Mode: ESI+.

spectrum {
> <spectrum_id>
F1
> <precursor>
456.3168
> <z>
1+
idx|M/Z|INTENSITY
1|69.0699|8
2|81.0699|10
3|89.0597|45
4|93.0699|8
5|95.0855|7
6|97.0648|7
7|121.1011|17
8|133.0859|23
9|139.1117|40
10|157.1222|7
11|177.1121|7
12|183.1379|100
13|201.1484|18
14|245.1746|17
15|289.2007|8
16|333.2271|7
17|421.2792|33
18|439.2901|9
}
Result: Ion C21H46NO9+, likely [M+NH4]+ of C21H42O9; structure open. Retention 4.3 min.
Chance of each structure for C21H42O9 [M+NH4]+: O=C(CCCCCCCCO)OCCOCCOCCOCCOCCOCCO (in silico): 0.07; O=C(O)CCCCCCCCOCCOCCOCCOCCOCCOCCO (in silico): 0.03; not listed: 0.90
Annotated peaks: 439.2901 C21H43O9+; 421.2792 C21H41O8+; 245.1746 C13H25O4+; 201.1484 C11H21O3+; 183.1379 C11H19O2+; 177.1121 C8H17O4+; 157.1222 C9H17O2+; 139.1117 C9H15O+; 133.0859 C6H13O3+; 121.1011 C9H13+; 97.0648 C6H9O+; 95.0855 C7H11+; 93.0699 C7H9+; 89.0597 C4H9O2+; 81.0699 C6H9+; 69.0699 C5H9+

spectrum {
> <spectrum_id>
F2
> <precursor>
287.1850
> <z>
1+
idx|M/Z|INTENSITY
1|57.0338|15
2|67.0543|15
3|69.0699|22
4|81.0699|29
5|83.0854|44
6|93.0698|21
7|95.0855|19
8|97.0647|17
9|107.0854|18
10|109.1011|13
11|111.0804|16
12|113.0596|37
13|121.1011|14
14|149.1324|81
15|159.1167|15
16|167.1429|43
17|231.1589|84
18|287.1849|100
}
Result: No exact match. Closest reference: Dodecanedioic acid, O=C(O)CCCCCCCCCCC(=O)O ([M+H]+ 231.1591), shifted by +56.0262 (+C3H4O). So [M+H]+ of C15H26O5. The link is tentative. Retention 4.5 min.
Annotated peaks: 287.1849 precursor; 231.1589 C12H23O4+; 167.1429 C11H19O+; 159.1167 C12H15+; 149.1324 C11H17+; 121.1011 C9H13+; 113.0596 C6H9O2+; 111.0804 C7H11O+; 109.1011 C8H13+; 107.0854 C8H11+; 97.0647 C6H9O+; 95.0855 C7H11+; 93.0698 C7H9+; 83.0854 C6H11+; 81.0699 C6H9+; 69.0699 C5H9+; 67.0543 C5H7+; 57.0338 C3H5O+

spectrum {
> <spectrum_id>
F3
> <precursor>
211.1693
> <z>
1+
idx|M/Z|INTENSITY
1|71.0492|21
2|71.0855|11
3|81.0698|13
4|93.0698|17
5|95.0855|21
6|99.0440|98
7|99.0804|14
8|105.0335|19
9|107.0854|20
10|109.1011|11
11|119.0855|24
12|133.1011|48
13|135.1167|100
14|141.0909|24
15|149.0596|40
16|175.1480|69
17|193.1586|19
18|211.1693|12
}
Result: Ion C13H23O2+, likely [M+H]+ of C13H22O2; structure open. Retention 4.3 min.
Annotated peaks: 211.1693 precursor; 193.1586 C13H21O+; 175.1480 C13H19+; 141.0909 C8H13O2+; 135.1167 C10H15+; 133.1011 C10H13+; 109.1011 C8H13+; 107.0854 C8H11+; 99.0804 C6H11O+; 99.0440 C5H7O2+; 95.0855 C7H11+; 93.0698 C7H9+; 81.0698 C6H9+; 71.0855 C5H11+; 71.0492 C4H7O+

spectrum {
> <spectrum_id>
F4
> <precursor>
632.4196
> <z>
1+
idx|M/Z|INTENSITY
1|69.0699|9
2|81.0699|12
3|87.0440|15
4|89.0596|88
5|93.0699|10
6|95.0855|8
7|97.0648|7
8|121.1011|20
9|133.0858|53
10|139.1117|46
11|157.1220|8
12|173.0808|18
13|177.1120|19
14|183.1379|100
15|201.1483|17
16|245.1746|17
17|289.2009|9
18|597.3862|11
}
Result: Ion C29H62NO13+, likely [M+NH4]+ of C29H58O13; structure open. Retention 4.5 min.
Annotated peaks: 597.3862 C29H57O12+; 289.2009 C15H29O5+; 245.1746 C13H25O4+; 201.1483 C11H21O3+; 183.1379 C11H19O2+; 177.1120 C8H17O4+; 173.0808 C8H13O4+; 157.1220 C9H17O2+; 139.1117 C9H15O+; 133.0858 C6H13O3+; 121.1011 C9H13+; 97.0648 C6H9O+; 95.0855 C7H11+; 93.0699 C7H9+; 89.0596 C4H9O2+; 87.0440 C4H7O2+; 81.0699 C6H9+; 69.0699 C5H9+

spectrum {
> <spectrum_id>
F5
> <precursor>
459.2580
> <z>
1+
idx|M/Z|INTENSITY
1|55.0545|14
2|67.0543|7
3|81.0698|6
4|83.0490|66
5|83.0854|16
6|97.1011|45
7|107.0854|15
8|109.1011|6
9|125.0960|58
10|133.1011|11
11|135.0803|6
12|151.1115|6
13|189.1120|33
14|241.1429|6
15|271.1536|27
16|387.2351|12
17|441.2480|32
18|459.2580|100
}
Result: Formula only (level 4): ion C23H39O9+; adduct uncertain. Retention 4.6 min.
Annotated peaks: 459.2580 precursor; 441.2480 C23H37O8+; 271.1536 C14H23O5+; 241.1429 C13H21O4+; 189.1120 C9H17O4+; 151.1115 C10H15O+; 135.0803 C9H11O+; 133.1011 C10H13+; 125.0960 C8H13O+; 109.1011 C8H13+; 107.0854 C8H11+; 97.1011 C7H13+; 83.0854 C6H11+; 83.0490 C5H7O+; 81.0698 C6H9+; 67.0543 C5H7+; 55.0545 C4H7+

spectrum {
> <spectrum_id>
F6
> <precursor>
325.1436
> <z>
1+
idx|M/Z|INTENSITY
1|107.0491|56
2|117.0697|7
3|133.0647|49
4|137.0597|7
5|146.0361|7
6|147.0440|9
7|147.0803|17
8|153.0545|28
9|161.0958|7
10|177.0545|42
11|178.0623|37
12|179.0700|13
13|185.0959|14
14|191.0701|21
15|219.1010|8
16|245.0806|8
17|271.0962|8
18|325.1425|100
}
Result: Composition C20H21O4+; not identified further. Retention 4.5 min.
Annotated peaks: 325.1425 precursor; 271.0962 C16H15O4+; 245.0806 C14H13O4+; 219.1010 C13H15O3+; 191.0701 C11H11O3+; 185.0959 C13H13O+; 179.0700 C10H11O3+; 178.0623 C10H10O3+•; 177.0545 C10H9O3+; 161.0958 C11H13O+; 153.0545 C8H9O3+; 147.0803 C10H11O+; 147.0440 C9H7O2+; 146.0361 C9H6O2+•; 137.0597 C8H9O2+; 133.0647 C9H9O+; 117.0697 C9H9+; 107.0491 C7H7O+

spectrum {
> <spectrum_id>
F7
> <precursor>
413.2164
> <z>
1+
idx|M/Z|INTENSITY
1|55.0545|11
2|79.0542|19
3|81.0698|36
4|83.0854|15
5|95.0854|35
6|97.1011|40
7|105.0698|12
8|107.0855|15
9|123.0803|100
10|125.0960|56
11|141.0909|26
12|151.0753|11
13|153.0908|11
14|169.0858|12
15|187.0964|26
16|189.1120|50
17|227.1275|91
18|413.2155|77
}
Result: Composition C21H33O8+; not identified further. This ion alone may not settle the call. Retention 4.6 min.
Annotated peaks: 413.2155 precursor; 227.1275 C12H19O4+; 189.1120 C9H17O4+; 187.0964 C9H15O4+; 169.0858 C9H13O3+; 153.0908 C9H13O2+; 151.0753 C9H11O2+; 141.0909 C8H13O2+; 125.0960 C8H13O+; 123.0803 C8H11O+; 107.0855 C8H11+; 105.0698 C8H9+; 97.1011 C7H13+; 95.0854 C7H11+; 83.0854 C6H11+; 81.0698 C6H9+; 79.0542 C6H7+; 55.0545 C4H7+

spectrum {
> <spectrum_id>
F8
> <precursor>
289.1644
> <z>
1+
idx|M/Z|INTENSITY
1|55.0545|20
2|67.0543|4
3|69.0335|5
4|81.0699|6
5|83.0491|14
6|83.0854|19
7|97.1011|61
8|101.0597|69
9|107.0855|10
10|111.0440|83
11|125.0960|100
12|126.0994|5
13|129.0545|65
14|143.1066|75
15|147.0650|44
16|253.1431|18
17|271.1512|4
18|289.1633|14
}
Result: Composition C14H25O6+; not identified further. Retention 4.4 min.
Annotated peaks: 289.1633 precursor; 253.1431 C14H21O4+; 147.0650 C6H11O4+; 143.1066 C8H15O2+; 129.0545 C6H9O3+; 125.0960 C8H13O+; 111.0440 C6H7O2+; 107.0855 C8H11+; 101.0597 C5H9O2+; 97.1011 C7H13+; 83.0854 C6H11+; 83.0491 C5H7O+; 81.0699 C6H9+; 69.0335 C4H5O+; 67.0543 C5H7+; 55.0545 C4H7+

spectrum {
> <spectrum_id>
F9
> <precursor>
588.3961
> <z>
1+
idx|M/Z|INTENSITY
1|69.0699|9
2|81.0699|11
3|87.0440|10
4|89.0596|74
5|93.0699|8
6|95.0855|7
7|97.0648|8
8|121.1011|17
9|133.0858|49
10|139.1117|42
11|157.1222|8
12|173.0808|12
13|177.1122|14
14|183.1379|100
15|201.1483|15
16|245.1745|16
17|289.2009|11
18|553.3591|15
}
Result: Ion C27H58NO12+, likely [M+NH4]+ of C27H54O12; structure open. Retention 4.5 min.
Annotated peaks: 553.3591 C27H53O11+; 289.2009 C15H29O5+; 245.1745 C13H25O4+; 201.1483 C11H21O3+; 183.1379 C11H19O2+; 177.1122 C8H17O4+; 173.0808 C8H13O4+; 157.1222 C9H17O2+; 139.1117 C9H15O+; 133.0858 C6H13O3+; 121.1011 C9H13+; 97.0648 C6H9O+; 95.0855 C7H11+; 93.0699 C7H9+; 89.0596 C4H9O2+; 87.0440 C4H7O2+; 81.0699 C6H9+; 69.0699 C5H9+

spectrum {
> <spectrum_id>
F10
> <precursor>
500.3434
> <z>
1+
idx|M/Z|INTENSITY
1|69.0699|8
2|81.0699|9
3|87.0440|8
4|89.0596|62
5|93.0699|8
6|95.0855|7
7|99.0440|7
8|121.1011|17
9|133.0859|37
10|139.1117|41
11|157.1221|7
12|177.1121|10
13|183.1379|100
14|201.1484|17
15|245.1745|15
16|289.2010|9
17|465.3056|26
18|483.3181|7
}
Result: Ion C23H50NO10+, likely [M+NH4]+ of C23H46O10; structure open. Retention 4.4 min.
Annotated peaks: 465.3056 C23H45O9+; 245.1745 C13H25O4+; 201.1484 C11H21O3+; 183.1379 C11H19O2+; 177.1121 C8H17O4+; 157.1221 C9H17O2+; 139.1117 C9H15O+; 133.0859 C6H13O3+; 121.1011 C9H13+; 99.0440 C5H7O2+; 95.0855 C7H11+; 93.0699 C7H9+; 89.0596 C4H9O2+; 87.0440 C4H7O2+; 81.0699 C6H9+; 69.0699 C5H9+

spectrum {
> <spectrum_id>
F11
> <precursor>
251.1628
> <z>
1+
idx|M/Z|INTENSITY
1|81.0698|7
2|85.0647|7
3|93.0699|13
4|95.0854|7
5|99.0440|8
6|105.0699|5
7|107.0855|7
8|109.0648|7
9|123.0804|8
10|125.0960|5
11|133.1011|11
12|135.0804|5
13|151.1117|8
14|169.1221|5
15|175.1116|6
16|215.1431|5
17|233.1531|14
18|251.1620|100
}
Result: Level 3: related to the [M+H]+ ion of 1-methyl-4-(6-methylhept-5-en-2-yl)-2,3-dioxabicyclo[2.2.2]oct-5-ene, CC(C)=CCCC(C)C12C=CC(C)(CC1)OO2, with +O -H2 (+13.9793 Da). So [M+H]+ of C15H22O3. Treat the relationship as a lead only. Retention 4.3 min.
Annotated peaks: 251.1620 precursor; 233.1531 C15H21O2+; 215.1431 C15H19O+; 175.1116 C12H15O+; 151.1117 C10H15O+; 135.0804 C9H11O+; 133.1011 C10H13+; 125.0960 C8H13O+; 123.0804 C8H11O+; 109.0648 C7H9O+; 107.0855 C8H11+; 105.0699 C8H9+; 99.0440 C5H7O2+; 95.0854 C7H11+; 93.0699 C7H9+; 85.0647 C5H9O+; 81.0698 C6H9+

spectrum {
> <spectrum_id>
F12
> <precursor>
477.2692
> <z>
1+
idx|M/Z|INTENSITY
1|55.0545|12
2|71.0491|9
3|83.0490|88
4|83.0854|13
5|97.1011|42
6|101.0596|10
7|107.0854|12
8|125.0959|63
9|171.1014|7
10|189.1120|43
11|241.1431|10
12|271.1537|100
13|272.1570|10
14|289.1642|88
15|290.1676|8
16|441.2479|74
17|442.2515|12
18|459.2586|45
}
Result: Composition C23H41O10+; not identified further. Retention 4.6 min.
Annotated peaks: 459.2586 C23H39O9+; 441.2479 C23H37O8+; 289.1642 C14H25O6+; 271.1537 C14H23O5+; 241.1431 C13H21O4+; 189.1120 C9H17O4+; 171.1014 C9H15O3+; 125.0959 C8H13O+; 107.0854 C8H11+; 101.0596 C5H9O2+; 97.1011 C7H13+; 83.0854 C6H11+; 83.0490 C5H7O+; 71.0491 C4H7O+; 55.0545 C4H7+

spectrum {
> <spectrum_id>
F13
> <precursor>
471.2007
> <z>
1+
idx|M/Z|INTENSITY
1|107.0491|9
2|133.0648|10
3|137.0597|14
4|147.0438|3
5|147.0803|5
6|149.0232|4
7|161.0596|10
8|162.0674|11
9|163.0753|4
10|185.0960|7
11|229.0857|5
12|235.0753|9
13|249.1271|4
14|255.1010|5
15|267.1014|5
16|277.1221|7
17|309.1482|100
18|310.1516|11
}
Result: Ion formula probably C26H31O8+. Retention 4.4 min.
Annotated peaks: 309.1482 C20H21O3+; 277.1221 C19H17O2+; 267.1014 C17H15O3+; 255.1010 C16H15O3+; 235.0753 C16H11O2+; 229.0857 C14H13O3+; 185.0960 C13H13O+; 163.0753 C10H11O2+; 162.0674 C10H10O2+•; 161.0596 C10H9O2+; 147.0803 C10H11O+; 137.0597 C8H9O2+; 133.0648 C9H9O+; 107.0491 C7H7O+

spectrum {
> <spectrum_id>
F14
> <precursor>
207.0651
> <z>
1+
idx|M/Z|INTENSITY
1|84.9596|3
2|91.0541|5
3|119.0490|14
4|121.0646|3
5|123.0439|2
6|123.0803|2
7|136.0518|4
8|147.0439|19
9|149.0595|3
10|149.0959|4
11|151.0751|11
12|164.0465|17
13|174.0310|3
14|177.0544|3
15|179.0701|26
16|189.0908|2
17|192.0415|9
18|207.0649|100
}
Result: Ion C11H11O4+, likely [M+H]+ of C11H10O4; structure open. Retention 4.6 min.
Annotated peaks: 207.0649 precursor; 192.0415 C10H8O4+•; 179.0701 C10H11O3+; 177.0544 C10H9O3+; 174.0310 C10H6O3+•; 164.0465 C9H8O3+•; 151.0751 C9H11O2+; 149.0595 C9H9O2+; 147.0439 C9H7O2+; 136.0518 C8H8O2+•; 123.0803 C8H11O+; 123.0439 C7H7O2+; 121.0646 C8H9O+; 119.0490 C8H7O+; 91.0541 C7H7+

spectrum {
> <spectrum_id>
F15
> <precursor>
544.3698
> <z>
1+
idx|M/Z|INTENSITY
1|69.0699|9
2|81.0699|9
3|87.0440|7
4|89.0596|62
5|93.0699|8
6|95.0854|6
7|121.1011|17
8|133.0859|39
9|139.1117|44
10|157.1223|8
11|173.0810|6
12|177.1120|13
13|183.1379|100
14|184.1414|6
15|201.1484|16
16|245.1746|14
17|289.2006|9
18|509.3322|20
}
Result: Ion C25H54NO11+, likely [M+NH4]+ of C25H50O11; structure open. Retention 4.4 min.
Annotated peaks: 509.3322 C25H49O10+; 289.2006 C15H29O5+; 245.1746 C13H25O4+; 201.1484 C11H21O3+; 183.1379 C11H19O2+; 177.1120 C8H17O4+; 173.0810 C8H13O4+; 157.1223 C9H17O2+; 139.1117 C9H15O+; 133.0859 C6H13O3+; 121.1011 C9H13+; 95.0854 C7H11+; 93.0699 C7H9+; 89.0596 C4H9O2+; 87.0440 C4H7O2+; 81.0699 C6H9+; 69.0699 C5H9+

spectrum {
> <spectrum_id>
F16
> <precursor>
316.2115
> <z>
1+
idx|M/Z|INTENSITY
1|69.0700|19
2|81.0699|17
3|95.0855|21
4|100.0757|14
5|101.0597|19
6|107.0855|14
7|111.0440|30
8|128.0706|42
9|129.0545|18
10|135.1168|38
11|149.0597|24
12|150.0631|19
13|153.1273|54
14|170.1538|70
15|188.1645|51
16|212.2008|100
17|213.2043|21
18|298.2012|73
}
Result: Ion C16H30NO5+, likely [M+H]+ of C16H29NO5; structure open. Retention 4.5 min.
Annotated peaks: 298.2012 C16H28NO4+; 212.2008 C13H26NO+; 188.1645 C10H22NO2+; 170.1538 C10H20NO+; 153.1273 C10H17O+; 149.0597 C9H9O2+; 135.1168 C10H15+; 129.0545 C6H9O3+; 128.0706 C6H10NO2+; 111.0440 C6H7O2+; 107.0855 C8H11+; 101.0597 C5H9O2+; 100.0757 C5H10NO+; 95.0855 C7H11+; 81.0699 C6H9+; 69.0700 C5H9+

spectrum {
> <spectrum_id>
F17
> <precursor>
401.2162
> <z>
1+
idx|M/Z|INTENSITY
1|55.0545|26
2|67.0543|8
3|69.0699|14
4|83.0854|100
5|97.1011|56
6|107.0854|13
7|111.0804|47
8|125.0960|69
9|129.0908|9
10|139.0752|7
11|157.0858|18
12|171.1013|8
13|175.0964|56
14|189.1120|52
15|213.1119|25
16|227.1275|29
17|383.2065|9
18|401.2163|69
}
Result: Ion formula probably C20H33O8+. Retention 4.5 min.
Annotated peaks: 401.2163 precursor; 383.2065 C20H31O7+; 227.1275 C12H19O4+; 213.1119 C11H17O4+; 189.1120 C9H17O4+; 175.0964 C8H15O4+; 171.1013 C9H15O3+; 157.0858 C8H13O3+; 139.0752 C8H11O2+; 129.0908 C7H13O2+; 125.0960 C8H13O+; 111.0804 C7H11O+; 107.0854 C8H11+; 97.1011 C7H13+; 83.0854 C6H11+; 69.0699 C5H9+; 67.0543 C5H7+; 55.0545 C4H7+

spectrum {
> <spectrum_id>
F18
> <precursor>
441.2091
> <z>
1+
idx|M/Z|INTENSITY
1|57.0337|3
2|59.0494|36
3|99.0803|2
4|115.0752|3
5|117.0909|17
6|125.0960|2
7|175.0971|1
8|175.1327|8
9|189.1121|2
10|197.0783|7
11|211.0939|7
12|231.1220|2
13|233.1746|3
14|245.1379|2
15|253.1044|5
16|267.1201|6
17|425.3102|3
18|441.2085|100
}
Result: Ion C20H34NaO9+, likely [M+Na]+ of C20H34O9; structure open. Retention 4.5 min.
Annotated peaks: 441.2085 precursor; 267.1201 C12H20NaO5+; 253.1044 C11H18NaO5+; 245.1379 C12H21O5+; 233.1746 C12H25O4+; 231.1220 C11H19O5+; 211.0939 C9H16NaO4+; 197.0783 C8H14NaO4+; 189.1121 C9H17O4+; 175.1327 C9H19O3+; 175.0971 C8H15O4+; 125.0960 C8H13O+; 117.0909 C6H13O2+; 115.0752 C6H11O2+; 99.0803 C6H11O+; 59.0494 C3H7O+; 57.0337 C3H5O+

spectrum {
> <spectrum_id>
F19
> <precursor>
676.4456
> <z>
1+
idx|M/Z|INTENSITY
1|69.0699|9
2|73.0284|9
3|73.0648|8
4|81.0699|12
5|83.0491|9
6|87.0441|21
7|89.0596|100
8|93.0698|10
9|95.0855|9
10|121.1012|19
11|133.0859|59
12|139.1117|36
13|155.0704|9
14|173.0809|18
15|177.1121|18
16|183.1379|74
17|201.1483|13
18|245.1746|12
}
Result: Ion C31H66NO14+, likely [M+NH4]+ of C31H62O14; structure open. Retention 4.6 min.
Annotated peaks: 245.1746 C13H25O4+; 201.1483 C11H21O3+; 183.1379 C11H19O2+; 177.1121 C8H17O4+; 173.0809 C8H13O4+; 155.0704 C8H11O3+; 139.1117 C9H15O+; 133.0859 C6H13O3+; 121.1012 C9H13+; 95.0855 C7H11+; 93.0698 C7H9+; 89.0596 C4H9O2+; 87.0441 C4H7O2+; 83.0491 C5H7O+; 81.0699 C6H9+; 73.0648 C4H9O+; 73.0284 C3H5O2+; 69.0699 C5H9+

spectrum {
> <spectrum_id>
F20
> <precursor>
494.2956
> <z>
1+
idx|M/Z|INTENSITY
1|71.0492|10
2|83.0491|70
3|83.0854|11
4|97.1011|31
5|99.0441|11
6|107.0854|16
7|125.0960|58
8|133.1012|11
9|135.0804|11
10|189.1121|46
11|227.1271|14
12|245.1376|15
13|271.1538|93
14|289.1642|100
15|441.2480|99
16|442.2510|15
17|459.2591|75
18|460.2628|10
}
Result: Ion C23H44NO10+, likely [M+NH4]+ of C23H40O10; structure open. Retention 4.6 min.
Chance of each structure for C23H40O10 [M+NH4]+: O=C(O)CCCCCCCC(=O)OCC(CO)(CO)COC(=O)CCCCCCCC(=O)O (in silico): 0.16; not listed: 0.84
Annotated peaks: 459.2591 C23H39O9+; 441.2480 C23H37O8+; 289.1642 C14H25O6+; 271.1538 C14H23O5+; 245.1376 C12H21O5+; 227.1271 C12H19O4+; 189.1121 C9H17O4+; 135.0804 C9H11O+; 133.1012 C10H13+; 125.0960 C8H13O+; 107.0854 C8H11+; 99.0441 C5H7O2+; 97.1011 C7H13+; 83.0854 C6H11+; 83.0491 C5H7O+; 71.0492 C4H7O+

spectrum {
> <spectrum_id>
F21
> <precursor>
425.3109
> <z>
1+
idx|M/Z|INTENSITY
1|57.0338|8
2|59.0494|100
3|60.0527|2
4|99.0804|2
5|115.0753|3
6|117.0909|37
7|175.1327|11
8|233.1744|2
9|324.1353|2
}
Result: [M+H]+ of PPG (7) (C21H44O8); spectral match. CC(O)COC(C)COC(C)COC(C)COC(C)COC(C)COC(C)CO. Belongs to Organic oxygen compounds / Organooxygen compounds. Retention 4.5 min.
Annotated peaks: 233.1744 C12H25O4+; 175.1327 C9H19O3+; 117.0909 C6H13O2+; 115.0753 C6H11O2+; 99.0804 C6H11O+; 59.0494 C3H7O+; 57.0338 C3H5O+

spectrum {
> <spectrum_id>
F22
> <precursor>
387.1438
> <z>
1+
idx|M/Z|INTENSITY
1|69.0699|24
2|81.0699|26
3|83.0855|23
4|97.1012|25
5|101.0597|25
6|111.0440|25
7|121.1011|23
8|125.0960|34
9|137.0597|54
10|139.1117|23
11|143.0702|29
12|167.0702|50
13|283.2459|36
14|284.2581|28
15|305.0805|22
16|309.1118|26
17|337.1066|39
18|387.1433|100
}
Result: Ion formula probably C21H23O7+. Retention 4.4 min.
Annotated peaks: 387.1433 precursor; 337.1066 C20H17O5+; 309.1118 C19H17O4+; 305.0805 C19H13O4+; 167.0702 C9H11O3+; 143.0702 C7H11O3+; 139.1117 C9H15O+; 137.0597 C8H9O2+; 125.0960 C8H13O+; 121.1011 C9H13+; 111.0440 C6H7O2+; 101.0597 C5H9O2+; 97.1012 C7H13+; 83.0855 C6H11+; 81.0699 C6H9+; 69.0699 C5H9+

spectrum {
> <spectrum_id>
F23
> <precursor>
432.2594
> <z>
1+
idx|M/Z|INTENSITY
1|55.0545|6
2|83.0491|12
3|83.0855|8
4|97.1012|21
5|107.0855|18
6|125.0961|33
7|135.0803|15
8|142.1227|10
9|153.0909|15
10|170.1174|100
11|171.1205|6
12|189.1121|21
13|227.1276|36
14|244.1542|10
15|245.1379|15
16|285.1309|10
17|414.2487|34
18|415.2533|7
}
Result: Composition C21H38NO8+; not identified further. Retention 4.4 min.
Annotated peaks: 414.2487 C21H36NO7+; 245.1379 C12H21O5+; 244.1542 C12H22NO4+; 227.1276 C12H19O4+; 189.1121 C9H17O4+; 170.1174 C9H16NO2+; 153.0909 C9H13O2+; 142.1227 C8H16NO+; 135.0803 C9H11O+; 125.0961 C8H13O+; 107.0855 C8H11+; 97.1012 C7H13+; 83.0855 C6H11+; 83.0491 C5H7O+; 55.0545 C4H7+

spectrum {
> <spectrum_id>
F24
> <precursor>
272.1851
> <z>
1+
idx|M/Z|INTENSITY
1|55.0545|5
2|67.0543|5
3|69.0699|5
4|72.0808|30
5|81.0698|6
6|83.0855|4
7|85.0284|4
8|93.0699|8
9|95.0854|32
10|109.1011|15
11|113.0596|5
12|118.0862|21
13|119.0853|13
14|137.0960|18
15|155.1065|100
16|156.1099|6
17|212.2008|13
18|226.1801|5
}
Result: Ion C14H26NO4+, likely [M+H]+ of C14H25NO4; structure open. Likely class: Carboxylic acids and derivatives. Retention 4.6 min.
Annotated peaks: 226.1801 C13H24NO2+; 155.1065 C9H15O2+; 137.0960 C9H13O+; 119.0853 C9H11+; 118.0862 C5H12NO2+; 113.0596 C6H9O2+; 109.1011 C8H13+; 95.0854 C7H11+; 93.0699 C7H9+; 85.0284 C4H5O2+; 83.0855 C6H11+; 81.0698 C6H9+; 72.0808 C4H10N+; 69.0699 C5H9+; 67.0543 C5H7+; 55.0545 C4H7+

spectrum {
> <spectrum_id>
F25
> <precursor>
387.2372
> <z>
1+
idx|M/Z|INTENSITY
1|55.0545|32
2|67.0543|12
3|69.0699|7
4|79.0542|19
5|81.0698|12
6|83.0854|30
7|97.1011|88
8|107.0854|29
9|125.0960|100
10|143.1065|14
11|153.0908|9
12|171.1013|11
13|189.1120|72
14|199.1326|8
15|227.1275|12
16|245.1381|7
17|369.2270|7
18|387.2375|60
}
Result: Composition C20H35O7+; not identified further. Retention 4.6 min.
Annotated peaks: 387.2375 precursor; 369.2270 C20H33O6+; 245.1381 C12H21O5+; 227.1275 C12H19O4+; 199.1326 C11H19O3+; 189.1120 C9H17O4+; 171.1013 C9H15O3+; 153.0908 C9H13O2+; 143.1065 C8H15O2+; 125.0960 C8H13O+; 107.0854 C8H11+; 97.1011 C7H13+; 83.0854 C6H11+; 81.0698 C6H9+; 79.0542 C6H7+; 69.0699 C5H9+; 67.0543 C5H7+; 55.0545 C4H7+

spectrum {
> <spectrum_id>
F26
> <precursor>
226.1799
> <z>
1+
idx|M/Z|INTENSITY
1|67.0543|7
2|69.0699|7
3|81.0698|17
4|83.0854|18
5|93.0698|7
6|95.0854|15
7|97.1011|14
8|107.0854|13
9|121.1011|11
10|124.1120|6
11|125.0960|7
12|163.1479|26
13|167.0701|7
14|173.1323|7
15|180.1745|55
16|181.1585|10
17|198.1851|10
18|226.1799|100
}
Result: Composition C13H24NO2+; not identified further. Retention 4.5 min.
Annotated peaks: 226.1799 precursor; 198.1851 C12H24NO+; 181.1585 C12H21O+; 180.1745 C12H22N+; 173.1323 C13H17+; 163.1479 C12H19+; 125.0960 C8H13O+; 124.1120 C8H14N+; 121.1011 C9H13+; 107.0854 C8H11+; 97.1011 C7H13+; 95.0854 C7H11+; 93.0698 C7H9+; 83.0854 C6H11+; 81.0698 C6H9+; 69.0699 C5H9+; 67.0543 C5H7+

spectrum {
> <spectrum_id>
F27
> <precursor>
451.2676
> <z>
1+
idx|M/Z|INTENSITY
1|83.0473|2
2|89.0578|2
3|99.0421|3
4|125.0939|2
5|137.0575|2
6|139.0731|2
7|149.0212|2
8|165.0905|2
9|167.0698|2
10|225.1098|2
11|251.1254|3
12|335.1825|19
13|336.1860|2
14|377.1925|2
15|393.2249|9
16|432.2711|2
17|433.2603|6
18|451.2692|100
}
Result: No confident match or formula. Retention 4.4 min.

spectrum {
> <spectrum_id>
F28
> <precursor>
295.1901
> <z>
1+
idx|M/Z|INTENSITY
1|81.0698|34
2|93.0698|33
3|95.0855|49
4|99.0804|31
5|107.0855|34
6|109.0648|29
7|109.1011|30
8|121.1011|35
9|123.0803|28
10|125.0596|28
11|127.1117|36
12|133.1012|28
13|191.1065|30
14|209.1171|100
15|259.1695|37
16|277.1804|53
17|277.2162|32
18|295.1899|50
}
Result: Composition C17H27O4+; not identified further. Retention 4.4 min.
Annotated peaks: 295.1899 precursor; 277.1804 C17H25O3+; 259.1695 C17H23O2+; 209.1171 C12H17O3+; 191.1065 C12H15O2+; 133.1012 C10H13+; 127.1117 C8H15O+; 125.0596 C7H9O2+; 123.0803 C8H11O+; 121.1011 C9H13+; 109.1011 C8H13+; 109.0648 C7H9O+; 107.0855 C8H11+; 99.0804 C6H11O+; 95.0855 C7H11+; 93.0698 C7H9+; 81.0698 C6H9+

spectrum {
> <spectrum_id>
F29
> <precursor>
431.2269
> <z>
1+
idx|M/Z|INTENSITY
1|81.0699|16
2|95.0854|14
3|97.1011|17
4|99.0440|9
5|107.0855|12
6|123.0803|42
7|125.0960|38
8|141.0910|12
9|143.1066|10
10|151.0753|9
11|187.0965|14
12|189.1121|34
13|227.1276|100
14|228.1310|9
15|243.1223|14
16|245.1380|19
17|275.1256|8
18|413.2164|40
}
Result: Composition C21H35O9+; not identified further. Retention 4.6 min.
Annotated peaks: 413.2164 C21H33O8+; 245.1380 C12H21O5+; 243.1223 C12H19O5+; 227.1276 C12H19O4+; 189.1121 C9H17O4+; 187.0965 C9H15O4+; 151.0753 C9H11O2+; 143.1066 C8H15O2+; 141.0910 C8H13O2+; 125.0960 C8H13O+; 123.0803 C8H11O+; 107.0855 C8H11+; 99.0440 C5H7O2+; 97.1011 C7H13+; 95.0854 C7H11+; 81.0699 C6H9+

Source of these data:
Source given for the study: built environment
Instrument: Q Exactive
Sample: surface location: stair_handrail; setting: teaching building; material: metal surface swab; method: C18 positive ESI Q Exactive Plus; extract: 50% ethanol
Title: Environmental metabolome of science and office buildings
